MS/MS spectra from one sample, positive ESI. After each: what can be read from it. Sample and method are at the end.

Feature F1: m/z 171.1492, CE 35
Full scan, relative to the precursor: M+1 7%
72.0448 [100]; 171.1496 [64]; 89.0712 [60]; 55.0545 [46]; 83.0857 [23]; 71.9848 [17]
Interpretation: C9H19N2O+; most likely C9H18N2O as [M+H]+. No structure assigned. Retention time: 6.6 min.
Ranked candidates for C9H18N2O [M+H]+: 3-Cyclohexyl-1,1-dimethylurea, CN(C)C(=O)NC1CCCCC1 0.26 | none of these 0.74

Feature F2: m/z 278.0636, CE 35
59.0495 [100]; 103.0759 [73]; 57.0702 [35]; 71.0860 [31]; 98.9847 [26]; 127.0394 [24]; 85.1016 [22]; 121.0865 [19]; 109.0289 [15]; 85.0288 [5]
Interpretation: C6H17NO9P+; most likely C6H13O9P as [M+NH4]+. No structure assigned. Retention time: 6.7 min.
Ranked candidates for C6H13O9P [M+NH4]+: Glucose 6-phosphate, O=P(O)(O)OCC1OC(O)C(O)C(O)C1O 0.45 | none of these 0.55

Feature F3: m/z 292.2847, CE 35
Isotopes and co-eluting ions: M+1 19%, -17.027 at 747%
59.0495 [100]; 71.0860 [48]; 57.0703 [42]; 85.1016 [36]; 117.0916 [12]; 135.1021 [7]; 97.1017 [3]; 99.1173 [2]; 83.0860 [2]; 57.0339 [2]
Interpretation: C16H38NO3+; most likely C16H34O3 as [M+NH4]+. No structure assigned. Retention time: 6.6 min.

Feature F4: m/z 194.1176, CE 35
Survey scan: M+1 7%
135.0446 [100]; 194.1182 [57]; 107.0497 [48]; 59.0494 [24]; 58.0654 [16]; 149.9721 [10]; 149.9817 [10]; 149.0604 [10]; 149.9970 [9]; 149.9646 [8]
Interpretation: Composition C11H16NO2+; not identified further. Retention time: 6.7 min.
Ranked candidates for C11H16NO2 [M]+: (4-carboxyphenyl)methyl-trimethylazanium, C[N+](C)(C)Cc1ccc(C(=O)O)cc1 0.33 | none of these 0.67

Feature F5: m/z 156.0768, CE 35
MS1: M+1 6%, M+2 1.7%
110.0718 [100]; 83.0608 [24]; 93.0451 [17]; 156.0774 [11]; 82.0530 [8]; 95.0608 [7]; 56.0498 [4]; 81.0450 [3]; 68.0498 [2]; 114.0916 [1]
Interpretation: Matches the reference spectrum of histidine. Formula C6H9N3O2, ion [M+H]+, structure O=C(O)C(N)Cc1cnc[nH]1. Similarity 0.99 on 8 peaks. Retention time: 6.7 min.

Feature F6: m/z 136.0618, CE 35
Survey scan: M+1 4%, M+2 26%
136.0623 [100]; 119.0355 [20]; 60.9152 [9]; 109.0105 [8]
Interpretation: Composition C5H6N5+; not identified further. Retention time: 6.7 min.

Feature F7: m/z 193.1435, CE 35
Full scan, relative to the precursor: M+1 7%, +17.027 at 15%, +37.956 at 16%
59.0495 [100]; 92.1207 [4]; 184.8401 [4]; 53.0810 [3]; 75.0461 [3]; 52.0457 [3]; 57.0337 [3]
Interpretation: Composition C9H21O4+; not identified further. Retention time: 6.6 min.
Ranked candidates for C9H20O4 [M+H]+: CC(C)OCC(O)COCCCO (in silico) 0.07 | CC(CO)OCCCOCCCO (in silico) 0.03 | CCOCCC(OCC)OCCO (in silico) 0.03 | none of these 0.87

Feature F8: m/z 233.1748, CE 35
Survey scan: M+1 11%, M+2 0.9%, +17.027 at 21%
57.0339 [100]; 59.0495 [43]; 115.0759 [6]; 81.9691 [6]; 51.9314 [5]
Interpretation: C12H25O4+; most likely C12H24O4 as [M+H]+. No structure assigned. Retention time: 6.7 min.

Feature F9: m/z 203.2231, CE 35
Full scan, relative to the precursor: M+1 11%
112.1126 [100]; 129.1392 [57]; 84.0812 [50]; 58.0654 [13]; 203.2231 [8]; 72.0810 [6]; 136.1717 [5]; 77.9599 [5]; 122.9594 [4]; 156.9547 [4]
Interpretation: [M+H]+, C10H26N4, NCCCNCCCCNCCCN, Spermine [level 2]. (Organic nitrogen compounds > Organonitrogen compounds). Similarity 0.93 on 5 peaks. Retention time: 6.6 min.

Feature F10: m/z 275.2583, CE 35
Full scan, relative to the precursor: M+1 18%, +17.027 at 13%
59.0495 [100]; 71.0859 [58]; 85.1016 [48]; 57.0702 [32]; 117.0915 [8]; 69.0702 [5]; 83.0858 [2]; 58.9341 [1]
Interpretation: C16H35O3+; most likely C16H34O3 as [M+H]+. No structure assigned. Retention time: 6.6 min.
Ranked candidates for C16H34O3 [M+H]+: 1-(1-decoxypropan-2-yloxy)propan-2-ol, CCCCCCCCCCOCC(C)OCC(C)O 0.11 | CC(C)CCCC(C)CCOCC(C)OCC(C)O (in silico) 0.08 | none of these 0.81

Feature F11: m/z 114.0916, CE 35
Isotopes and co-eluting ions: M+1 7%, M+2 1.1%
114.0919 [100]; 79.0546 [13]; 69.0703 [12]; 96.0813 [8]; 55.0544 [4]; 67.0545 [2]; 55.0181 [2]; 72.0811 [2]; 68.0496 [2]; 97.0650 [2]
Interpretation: Composition C6H12NO+; not identified further. Retention time: 6.6 min.

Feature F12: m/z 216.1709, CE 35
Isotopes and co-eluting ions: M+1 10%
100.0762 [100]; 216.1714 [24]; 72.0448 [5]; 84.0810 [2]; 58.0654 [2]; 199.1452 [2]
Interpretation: Composition C10H22N3O2+; not identified further. Retention time: 6.6 min.

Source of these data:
Organism or sample type: Vibrio cholerae
Mass spectrometer: Thermo Fusion Orbitrap
Study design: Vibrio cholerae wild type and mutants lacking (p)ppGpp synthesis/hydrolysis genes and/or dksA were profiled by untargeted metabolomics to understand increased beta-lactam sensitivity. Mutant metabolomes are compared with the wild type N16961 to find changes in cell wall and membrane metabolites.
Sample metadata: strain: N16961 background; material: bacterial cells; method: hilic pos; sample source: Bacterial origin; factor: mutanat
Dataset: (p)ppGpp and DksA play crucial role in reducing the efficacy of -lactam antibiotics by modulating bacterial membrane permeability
